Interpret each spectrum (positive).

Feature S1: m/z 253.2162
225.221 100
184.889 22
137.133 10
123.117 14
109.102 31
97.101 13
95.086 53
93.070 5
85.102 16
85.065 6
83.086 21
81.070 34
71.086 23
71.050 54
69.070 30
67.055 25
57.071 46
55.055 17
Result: The ion is C16H29O2+. Likely class: Fatty Acyls. Eluted at 10.4 min.
Peak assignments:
55.055 = C4H7+ loss of C12H22O2
57.071 = C4H9+ loss of C12H20O2
67.055 = C5H7+ loss of C11H22O2
69.070 = C5H9+ loss of C11H20O2
71.050 = C4H7O+ loss of C12H22O
71.086 = C5H11+ loss of C11H18O2
81.070 = C6H9+ loss of C10H20O2
83.086 = C6H11+ loss of C10H18O2
85.065 = C5H9O+ loss of C11H20O
85.102 = C6H13+ loss of C10H16O2
93.070 = C7H9+ loss of C9H20O2
95.086 = C7H11+ loss of C9H18O2
97.101 = C7H13+ loss of C9H16O2
109.102 = C8H13+ loss of C8H16O2
123.117 = C9H15+ loss of C7H14O2
137.133 = C10H17+ loss of C6H12O2
225.221 = C15H29O+ loss of CO

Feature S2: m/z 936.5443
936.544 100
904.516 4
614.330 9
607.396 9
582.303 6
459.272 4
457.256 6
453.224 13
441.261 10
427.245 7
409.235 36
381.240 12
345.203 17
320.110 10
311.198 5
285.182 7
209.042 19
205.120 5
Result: The ion is C51H79NNaO13+. Likely class: Peptidomimetics. Eluted at 10.4 min.
Peak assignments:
205.120 = C11H18NaO2+
209.042 = C8H10NaO5+
285.182 = C17H26NaO2+
311.198 = C19H28NaO2+
320.110 = C14H19NNaO6+
345.203 = C19H30NaO4+
381.240 = C23H34NaO3+
409.235 = C24H34NaO4+
427.245 = C24H36NaO5+
441.261 = C25H38NaO5+
453.224 = C25H34NaO6+
457.256 = C25H38NaO6+
459.272 = C25H40NaO6+
582.303 = C31H45NNaO8+
607.396 = C36H56NaO6+
614.330 = C32H49NNaO9+
936.544 = precursor

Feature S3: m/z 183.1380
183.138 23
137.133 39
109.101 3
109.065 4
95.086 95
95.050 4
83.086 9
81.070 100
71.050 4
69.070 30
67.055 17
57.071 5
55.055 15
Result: The ion is C11H19O2+. Eluted at 10.4 min.
Peak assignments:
55.055 = C4H7+ loss of C7H12O2
57.071 = C4H9+ loss of C7H10O2
67.055 = C5H7+ loss of C6H12O2
69.070 = C5H9+ loss of C6H10O2
81.070 = C6H9+ loss of C5H10O2
83.086 = C6H11+ loss of C5H8O2
95.050 = C6H7O+ loss of C5H12O
95.086 = C7H11+ loss of C4H8O2
137.133 = C10H17+ loss of CH2O2
183.138 = precursor

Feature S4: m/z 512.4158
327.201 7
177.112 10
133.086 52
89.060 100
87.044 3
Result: C26H58NO8+; most likely C26H54O8 as [M+NH4]+. No structure assigned. Likely class: Organooxygen compounds. Eluted at 10.4 min.
Peak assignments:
89.060 = C4H9O2+
133.086 = C6H13O3+
177.112 = C8H17O4+
327.201 = C14H31O8+ loss of C12H27N
Chance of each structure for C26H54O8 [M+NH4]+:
Dodecylheptaglycol, CCCCCCCCCCCCOCCOCCOCCOCCOCCOCCOCCO 0.30
CCCCCCCCCCC(C)OCCOCCOCCOCCOCCOCCOCCO (in silico) 0.05
not listed 0.65

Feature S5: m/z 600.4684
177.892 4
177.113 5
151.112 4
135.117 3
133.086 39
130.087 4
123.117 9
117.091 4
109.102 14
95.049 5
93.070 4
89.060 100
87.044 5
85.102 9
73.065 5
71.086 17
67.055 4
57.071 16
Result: Level 3: C30H62O10 | [M+NH4]+ | Polidocanol or isomer | C(COCCOCCO)OCCOCCOCCOCCOCCOCCOCCCCCCCCCCCC Chain, branch and double-bond positions are not determined. Belongs to Organic oxygen compounds / Organooxygen compounds. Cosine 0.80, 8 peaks. Eluted at 10.5 min.
Peak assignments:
57.071 = C4H9+
71.086 = C5H11+
73.065 = C4H9O+
85.102 = C6H13+
89.060 = C4H9O2+
117.091 = C6H13O2+
133.086 = C6H13O3+
177.113 = C8H17O4+

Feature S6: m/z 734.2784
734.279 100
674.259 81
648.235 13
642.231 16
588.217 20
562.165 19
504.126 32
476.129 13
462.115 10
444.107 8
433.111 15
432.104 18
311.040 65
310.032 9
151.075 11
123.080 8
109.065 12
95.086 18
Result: C37H45NNaO13+; most likely C37H45NO13 as [M+Na]+. No structure assigned. Eluted at 10.5 min.
Peak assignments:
95.086 = C7H11+
109.065 = C7H9O+
123.080 = C8H11O+
151.075 = C9H11O2+
310.032 = C14H9NNaO6+
311.040 = C13H11O9+
432.104 = C19H21NaO10+•
433.111 = C19H22NaO10+
444.107 = C25H18NO7+
462.115 = C20H23NaO11+•
476.129 = C21H25NaO11+•
504.126 = C25H23NNaO9+
562.165 = C25H31NaO13+•
588.217 = C28H37NaO12+•
642.231 = C34H37NNaO10+ loss of C3H8O3
674.259 = C35H41NNaO11+ loss of C2H4O2
734.279 = precursor
Chance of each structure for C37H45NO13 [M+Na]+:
3-hydroxyrifamycin S, COC1C=COC2(C)Oc3c(C)c(O)c4c(c3C2=O)C(=O)C(=O)C(=C4O)NC(=O)C(C)=CC=CC(C)C(O)C(C)C(O)C(C)C(OC(C)=O)C1C 0.09
Rifamorpholine A, COC1C=COC2(C)Oc3c(C)c(O)c4c5c(c(O)c(O)c4c3C2=O)N=C(O)C(C)(C=CC=C(C)C(O)C(C)C(O)C(C)C(OC(C)=O)C1C)O5 0.08
COC1C=COC2(C)Oc3cc(O)c4c(O)c(c(C=O)c(O)c4c3C2=O)NC(=O)C(C)=CC=CC(C)C(O)C(C)C(O)C(C)C(OC(C)=O)C1C 0.04
not listed 0.79

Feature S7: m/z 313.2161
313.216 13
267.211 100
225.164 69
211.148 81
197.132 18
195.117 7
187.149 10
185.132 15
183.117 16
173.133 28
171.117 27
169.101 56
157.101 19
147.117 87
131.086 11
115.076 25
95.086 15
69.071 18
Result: The ion is C21H29O2+. Likely class: Prenol lipids. Eluted at 10.5 min.
Peak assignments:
69.071 = C5H9+
95.086 = C7H11+
115.076 = C6H11O2+ loss of C15H18
131.086 = C10H11+ loss of C11H18O2
147.117 = C11H15+ loss of C10H14O2
157.101 = C12H13+ loss of C9H16O2
169.101 = C13H13+ loss of C8H16O2
171.117 = C13H15+ loss of C8H14O2
173.133 = C13H17+ loss of C8H12O2
183.117 = C14H15+ loss of C7H14O2
185.132 = C14H17+ loss of C7H12O2
187.149 = C14H19+ loss of C7H10O2
195.117 = C15H15+ loss of C6H14O2
197.132 = C15H17+ loss of C6H12O2
211.148 = C16H19+ loss of C5H10O2
225.164 = C17H21+ loss of C4H8O2
267.211 = C20H27+ loss of CH2O2
313.216 = precursor

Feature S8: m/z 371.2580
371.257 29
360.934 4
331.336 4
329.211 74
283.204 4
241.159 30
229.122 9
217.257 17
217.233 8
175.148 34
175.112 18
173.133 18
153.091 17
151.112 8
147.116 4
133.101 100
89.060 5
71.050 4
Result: The ion is C24H35O3+. Eluted at 10.5 min.
Peak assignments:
71.050 = C4H7O+
133.101 = C10H13+
147.116 = C11H15+
151.112 = C10H15O+
153.091 = C9H13O2+
173.133 = C13H17+ loss of C11H18O3
175.112 = C12H15O+ loss of C12H20O2
175.148 = C13H19+ loss of C11H16O3
229.122 = C15H17O2+ loss of C9H18O
241.159 = C17H21O+ loss of C7H14O2
329.211 = C21H29O3+ loss of C3H6
371.257 = precursor

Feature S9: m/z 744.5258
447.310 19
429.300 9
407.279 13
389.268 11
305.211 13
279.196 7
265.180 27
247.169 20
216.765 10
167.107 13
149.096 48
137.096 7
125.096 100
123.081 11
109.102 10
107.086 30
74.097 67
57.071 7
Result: The ion is C40H74NO11+. Eluted at 10.6 min.
Peak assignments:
57.071 = C4H9+
107.086 = C8H11+
109.102 = C8H13+
123.081 = C8H11O+
125.096 = C8H13O+
137.096 = C9H13O+
149.096 = C10H13O+
167.107 = C10H15O2+
247.169 = C16H23O2+
265.180 = C16H25O3+
279.196 = C17H27O3+
305.211 = C19H29O3+
407.279 = C24H39O5+

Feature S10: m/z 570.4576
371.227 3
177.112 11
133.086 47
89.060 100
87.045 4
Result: C29H64NO9+; most likely C29H60O9 as [M+NH4]+. No structure assigned. Likely class: Organooxygen compounds. Eluted at 10.6 min.
Peak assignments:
89.060 = C4H9O2+
133.086 = C6H13O3+
177.112 = C8H17O4+
Chance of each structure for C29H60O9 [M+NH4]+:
CCCCCCCCCCCC(C)OCCOCCOCCOCCOCCOCCOCCOCCO 0.26
CCCCCCCCCCCCCOCCOCCOCCOCCOCCOCCOCCOCCO 0.14
CCCCCCCCCCC(CC)OCCOCCOCCOCCOCCOCCOCCOCCO (in silico) 0.04
CCCCCCC(CCCCCC)OCCOCCOCCOCCOCCOCCOCCOCCO (in silico) 0.03
not listed 0.53

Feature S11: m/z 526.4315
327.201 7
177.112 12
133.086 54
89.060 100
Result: C27H60NO8+; most likely C27H56O8 as [M+NH4]+. No structure assigned. Likely class: Organooxygen compounds. Eluted at 10.6 min.
Peak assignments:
327.201 = C14H31O8+ loss of C13H29N
Chance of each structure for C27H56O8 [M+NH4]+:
CCCCCCCCCCCCCOCCOCCOCCOCCOCCOCCOCCO 0.19
CCCCCCCCCCCC(C)OCCOCCOCCOCCOCCOCCOCCO (in silico) 0.10
not listed 0.71

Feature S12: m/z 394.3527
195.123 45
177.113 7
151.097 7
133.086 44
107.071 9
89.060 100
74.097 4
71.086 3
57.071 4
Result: C21H48NO5+; most likely C21H44O5 as [M+NH4]+. No structure assigned. Likely class: Organooxygen compounds. Eluted at 10.7 min.
Peak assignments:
57.071 = C4H9+
107.071 = C4H11O3+
151.097 = C6H15O4+
195.123 = C8H19O5+ loss of C13H29N
Chance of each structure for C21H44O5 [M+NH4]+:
2-[2-[2-(2-tridecoxyethoxy)ethoxy]ethoxy]ethanol, CCCCCCCCCCCCCOCCOCCOCCOCCO 0.13
2-[2-[2-(2-tridecan-7-yloxyethoxy)ethoxy]ethoxy]ethanol, CCCCCCC(CCCCCC)OCCOCCOCCOCCO 0.06
CCCCCCCCCCCC(C)OCCOCCOCCOCCO (in silico) 0.04
not listed 0.77

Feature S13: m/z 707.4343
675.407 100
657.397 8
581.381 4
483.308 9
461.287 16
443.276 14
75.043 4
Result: C37H64NaO11+; most likely C37H64O11 as [M+Na]+. No structure assigned. Likely class: Fatty Acyls. Eluted at 10.9 min.
Peak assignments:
443.276 = C25H40NaO5+
461.287 = C25H42NaO6+
483.308 = C28H44NaO5+
675.407 = C36H60NaO10+ loss of CH4O
Chance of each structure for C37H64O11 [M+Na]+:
CCC1(C2OC(C3OC(CO)(OC)C(C)CC3C)CC2C)CCC(C2(C)CCC3(CC(O)C(C)C(C(C)C(OC)C(C)C(=O)O)O3)O2)O1 0.30
CCC1(C2OC(C3OC(O)(CO)C(C)CC3C)CC2C)CCC(C2(C)CCC3(CC(O)C(C)C(C(C)C(OC)C(C)C(=O)OC)O3)O2)O1 0.10
CCC1(C2CCC(CC)(C3OC(C4OC(O)(CO)C(C)CC4C)CC3C)O2)CCC2(CC(O)C(C)C(C(C)C(OC)C(C)C(=O)O)O2)O1 0.05
CCC1(C2OC(C3OC(O)(CO)C(C)CC3C)CC2C)CCC(C2(C)CCC3(CC(OC)C(C)C(C(C)C(OC)C(C)C(=O)O)O3)O2)O1 0.05
not listed 0.50

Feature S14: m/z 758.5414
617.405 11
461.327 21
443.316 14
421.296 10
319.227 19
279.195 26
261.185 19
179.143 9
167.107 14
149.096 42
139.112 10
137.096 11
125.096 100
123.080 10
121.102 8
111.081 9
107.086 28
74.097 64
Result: The ion is C41H76NO11+. Eluted at 10.9 min.
Peak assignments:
107.086 = C8H11+
111.081 = C7H11O+
121.102 = C9H13+
123.080 = C8H11O+
125.096 = C8H13O+
137.096 = C9H13O+
139.112 = C9H15O+
149.096 = C10H13O+
167.107 = C10H15O2+
179.143 = C12H19O+
261.185 = C17H25O2+
279.195 = C17H27O3+
319.227 = C20H31O3+
421.296 = C25H41O5+

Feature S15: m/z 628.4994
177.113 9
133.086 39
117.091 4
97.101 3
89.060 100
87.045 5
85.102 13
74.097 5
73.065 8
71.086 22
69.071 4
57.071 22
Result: Level 3: related to the [M+NH4]+ ion of Polidocanol, CCCCCCCCCCCCOCCOCCOCCOCCOCCOCCOCCOCCOCCO, with +C2H4 (+28.0313 Da). That gives C32H66O10 ([M+NH4]+). Probably C2H4 more (chain two carbons longer, or two methyls); the site is not known. Treat the relationship as a lead only. Eluted at 10.9 min.
Peak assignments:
57.071 = C4H9+
69.071 = C5H9+
71.086 = C5H11+
73.065 = C4H9O+
85.102 = C6H13+
87.045 = C4H7O2+
89.060 = C4H9O2+
97.101 = C7H13+
117.091 = C6H13O2+
133.086 = C6H13O3+
177.113 = C8H17O4+

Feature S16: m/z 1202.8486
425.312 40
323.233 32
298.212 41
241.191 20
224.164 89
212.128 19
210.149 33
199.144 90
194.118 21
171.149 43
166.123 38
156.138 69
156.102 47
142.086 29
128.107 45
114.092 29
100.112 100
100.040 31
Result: C62H112N11O12+; most likely C62H111N11O12 as [M+H]+. No structure assigned. Likely class: Peptidomimetics. Eluted at 10.9 min.
Peak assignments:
100.040 = C4H6NO2+
100.112 = C6H14N+
114.092 = C6H12NO+
128.107 = C7H14NO+
142.086 = C7H12NO2+
156.102 = C8H14NO2+
156.138 = C9H18NO+
166.123 = C10H16NO+
171.149 = C9H19N2O+
194.118 = C11H16NO2+
199.144 = C10H19N2O2+
210.149 = C12H20NO2+
212.128 = C11H18NO3+
224.164 = C13H22NO2+
241.191 = C13H25N2O2+
298.212 = C15H28N3O3+
323.233 = C18H31N2O3+

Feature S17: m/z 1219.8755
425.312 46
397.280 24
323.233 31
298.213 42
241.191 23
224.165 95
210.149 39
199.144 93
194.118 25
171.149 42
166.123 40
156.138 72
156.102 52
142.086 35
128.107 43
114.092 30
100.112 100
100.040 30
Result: C62H115N12O12+; most likely C62H111N11O12 as [M+NH4]+. No structure assigned. Likely class: Peptidomimetics. Eluted at 10.9 min.
Peak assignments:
100.040 = C4H6NO2+
100.112 = C6H14N+
114.092 = C6H12NO+
128.107 = C7H14NO+
142.086 = C7H12NO2+
156.102 = C8H14NO2+
156.138 = C9H18NO+
166.123 = C10H16NO+
171.149 = C9H19N2O+
194.118 = C11H16NO2+
199.144 = C10H19N2O2+
210.149 = C12H20NO2+
224.165 = C13H22NO2+
241.191 = C13H25N2O2+
298.213 = C15H28N3O3+
323.233 = C18H31N2O3+

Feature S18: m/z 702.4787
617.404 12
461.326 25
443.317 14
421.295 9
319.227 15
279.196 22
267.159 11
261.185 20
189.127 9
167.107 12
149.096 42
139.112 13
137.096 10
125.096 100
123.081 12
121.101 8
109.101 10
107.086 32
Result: C37H68NO11+; most likely C37H64O11 as [M+NH4]+. No structure assigned. Likely class: Fatty Acyls. Eluted at 11.0 min.
Peak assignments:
107.086 = C8H11+
109.101 = C8H13+
121.101 = C9H13+
123.081 = C8H11O+
125.096 = C8H13O+
137.096 = C9H13O+
139.112 = C9H15O+
149.096 = C10H13O+
167.107 = C10H15O2+
189.127 = C13H17O+
261.185 = C17H25O2+
267.159 = C15H23O4+
279.196 = C17H27O3+
319.227 = C20H31O3+
421.295 = C25H41O5+
617.404 = C36H57O8+ loss of CH11NO3
Chance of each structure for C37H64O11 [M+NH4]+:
CCC1(C2OC(C3OC(O)(CO)C(C)CC3C)CC2C)CCC(C2(C)CCC3(CC(O)C(C)C(C(C)C(OC)C(C)C(=O)OC)O3)O2)O1 0.12
CCC1(C2OC(C3OC(CO)(OC)C(C)CC3C)CC2C)CCC(C2(C)CCC3(CC(O)C(C)C(C(C)C(OC)C(C)C(=O)O)O3)O2)O1 0.04
CCC1(C2CCC(CC)(C3OC(C4OC(O)(CO)C(C)CC4C)CC3C)O2)CCC2(CC(O)C(C)C(C(C)C(OC)C(C)C(=O)O)O2)O1 0.03
not listed 0.81

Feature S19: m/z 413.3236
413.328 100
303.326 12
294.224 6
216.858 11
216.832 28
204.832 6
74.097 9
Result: No confident match or formula. Eluted at 11.0 min.

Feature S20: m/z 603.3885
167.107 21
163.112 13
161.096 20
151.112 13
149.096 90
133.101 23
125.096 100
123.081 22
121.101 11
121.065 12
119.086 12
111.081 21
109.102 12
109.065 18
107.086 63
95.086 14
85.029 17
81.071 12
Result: Ion formula probably C35H55O8+. Eluted at 11.0 min.
Peak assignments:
81.071 = C6H9+
85.029 = C4H5O2+
95.086 = C7H11+
107.086 = C8H11+
109.065 = C7H9O+
109.102 = C8H13+
111.081 = C7H11O+
119.086 = C9H11+
121.065 = C8H9O+
121.101 = C9H13+
123.081 = C8H11O+
125.096 = C8H13O+
133.101 = C10H13+
149.096 = C10H13O+
151.112 = C10H15O+
161.096 = C11H13O+
163.112 = C11H15O+
167.107 = C10H15O2+

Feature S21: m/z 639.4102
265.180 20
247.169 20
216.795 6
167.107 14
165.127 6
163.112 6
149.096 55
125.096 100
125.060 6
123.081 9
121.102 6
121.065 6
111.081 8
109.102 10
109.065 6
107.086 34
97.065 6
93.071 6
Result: The ion is C35H59O10+. Likely class: Fatty Acyls. Eluted at 11.0 min.
Peak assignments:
93.071 = C7H9+
97.065 = C6H9O+
107.086 = C8H11+
109.065 = C7H9O+
109.102 = C8H13+
111.081 = C7H11O+
121.065 = C8H9O+
121.102 = C9H13+
123.081 = C8H11O+
125.060 = C7H9O2+
125.096 = C8H13O+
149.096 = C10H13O+
163.112 = C11H15O+
165.127 = C11H17O+
167.107 = C10H15O2+
247.169 = C16H23O2+
265.180 = C16H25O3+

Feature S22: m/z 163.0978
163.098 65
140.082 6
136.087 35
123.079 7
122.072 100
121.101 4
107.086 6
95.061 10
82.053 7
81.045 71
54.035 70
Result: The ion is C8H11N4+. Eluted at 11.0 min.
Peak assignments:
54.035 = C3H4N+ loss of C5H7N3
81.045 = C4H5N2+ loss of C4H6N2
95.061 = C5H7N2+ loss of C3H4N2
122.072 = C6H8N3+ loss of C2H3N
136.087 = C7H10N3+ loss of HCN
163.098 = precursor

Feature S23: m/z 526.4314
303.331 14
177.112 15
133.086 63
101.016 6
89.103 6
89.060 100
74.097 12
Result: C27H60NO8+; most likely C27H56O8 as [M+NH4]+. No structure assigned. Likely class: Organooxygen compounds. Eluted at 11.0 min.
Chance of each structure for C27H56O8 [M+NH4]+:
CCCCCCCCCCCCCOCCOCCOCCOCCOCCOCCOCCO 0.19
CCCCCCCCCCCC(C)OCCOCCOCCOCCOCCOCCOCCO (in silico) 0.10
not listed 0.71

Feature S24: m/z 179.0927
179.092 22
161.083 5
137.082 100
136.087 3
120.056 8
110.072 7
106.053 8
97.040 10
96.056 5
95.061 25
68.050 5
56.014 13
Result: The ion is C8H11N4O+. Eluted at 11.1 min.
Peak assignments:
56.014 = C2H2NO+ loss of C6H9N3
68.050 = C4H6N+ loss of C4H5N3O
95.061 = C5H7N2+ loss of C3H4N2O
96.056 = C4H6N3+ loss of C4H5NO
97.040 = C4H5N2O+ loss of C4H6N2
110.072 = C5H8N3+ loss of C3H3NO
120.056 = C6H6N3+ loss of C2H5NO
137.082 = C6H9N4+ loss of C2H2O
161.083 = C8H9N4+ loss of H2O
179.092 = precursor

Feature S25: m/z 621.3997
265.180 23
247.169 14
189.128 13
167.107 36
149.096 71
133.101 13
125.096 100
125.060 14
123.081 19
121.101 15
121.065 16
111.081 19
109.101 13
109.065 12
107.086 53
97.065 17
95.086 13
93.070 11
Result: The ion is C35H57O9+. Eluted at 11.1 min.
Peak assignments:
93.070 = C7H9+
95.086 = C7H11+
97.065 = C6H9O+
107.086 = C8H11+
109.065 = C7H9O+
109.101 = C8H13+
111.081 = C7H11O+
121.065 = C8H9O+
121.101 = C9H13+
123.081 = C8H11O+
125.060 = C7H9O2+
125.096 = C8H13O+
133.101 = C10H13+
149.096 = C10H13O+
167.107 = C10H15O2+
189.128 = C13H17O+
247.169 = C16H23O2+
265.180 = C16H25O3+

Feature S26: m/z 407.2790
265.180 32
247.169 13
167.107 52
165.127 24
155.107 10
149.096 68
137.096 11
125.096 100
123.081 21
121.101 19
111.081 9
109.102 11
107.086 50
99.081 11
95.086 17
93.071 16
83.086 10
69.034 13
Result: The ion is C24H39O5+. May be an in-source fragment. Eluted at 11.1 min.
Peak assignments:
69.034 = C4H5O+
83.086 = C6H11+
93.071 = C7H9+
95.086 = C7H11+
99.081 = C6H11O+
107.086 = C8H11+
109.102 = C8H13+
111.081 = C7H11O+
121.101 = C9H13+
123.081 = C8H11O+
125.096 = C8H13O+
137.096 = C9H13O+
149.096 = C10H13O+
155.107 = C9H15O2+
165.127 = C11H17O+
167.107 = C10H15O2+
247.169 = C16H23O2+ loss of C8H16O3
265.180 = C16H25O3+ loss of C8H14O2

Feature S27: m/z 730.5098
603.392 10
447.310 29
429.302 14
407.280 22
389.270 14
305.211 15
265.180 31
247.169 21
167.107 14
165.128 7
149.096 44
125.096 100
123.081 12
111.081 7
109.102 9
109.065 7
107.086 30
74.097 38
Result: The ion is C39H72NO11+. Eluted at 11.1 min.
Peak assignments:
107.086 = C8H11+
109.065 = C7H9O+
109.102 = C8H13+
111.081 = C7H11O+
123.081 = C8H11O+
125.096 = C8H13O+
149.096 = C10H13O+
165.128 = C11H17O+
167.107 = C10H15O2+
247.169 = C16H23O2+
265.180 = C16H25O3+
305.211 = C19H29O3+
389.270 = C24H37O4+
407.280 = C24H39O5+

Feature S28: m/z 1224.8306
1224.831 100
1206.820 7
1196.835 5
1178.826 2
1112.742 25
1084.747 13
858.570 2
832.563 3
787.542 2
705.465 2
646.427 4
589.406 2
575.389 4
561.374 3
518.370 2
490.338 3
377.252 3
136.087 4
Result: C62H111N11NaO12+; most likely C62H111N11O12 as [M+Na]+. No structure assigned. Eluted at 11.1 min.
Peak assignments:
136.087 = C7H10N3+
1178.826 = C61H109N11NaO10+ loss of CH2O2
1196.835 = C61H111N11NaO11+ loss of CO
1206.820 = C62H109N11NaO11+ loss of H2O
1224.831 = precursor

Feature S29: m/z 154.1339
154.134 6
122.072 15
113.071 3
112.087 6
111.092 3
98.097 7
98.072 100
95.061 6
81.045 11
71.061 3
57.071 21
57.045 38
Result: C8H16N3+; most likely C8H15N3 as [M+H]+. No structure assigned. Eluted at 11.1 min.
Peak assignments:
57.045 = C2H5N2+ loss of C6H11N
57.071 = C4H9+ loss of C4H7N3
81.045 = C4H5N2+ loss of C4H11N
95.061 = C5H7N2+ loss of C3H9N
98.072 = C4H8N3+ loss of C4H8
98.097 = C6H12N+ loss of C2H4N2
112.087 = C5H10N3+ loss of C3H6
154.134 = precursor

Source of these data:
MS platform: Q Exactive HF
Preparation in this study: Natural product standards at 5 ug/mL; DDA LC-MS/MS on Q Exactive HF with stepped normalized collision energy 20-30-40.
This injection: method: DDA, stepped NCE 20-30-40, Q Exactive HF; dose: 5 ug/mL; run type: standard; material: natural product standards
Study: CMFI Mass Spec Seminar Test Data
Keywords: Natural Products
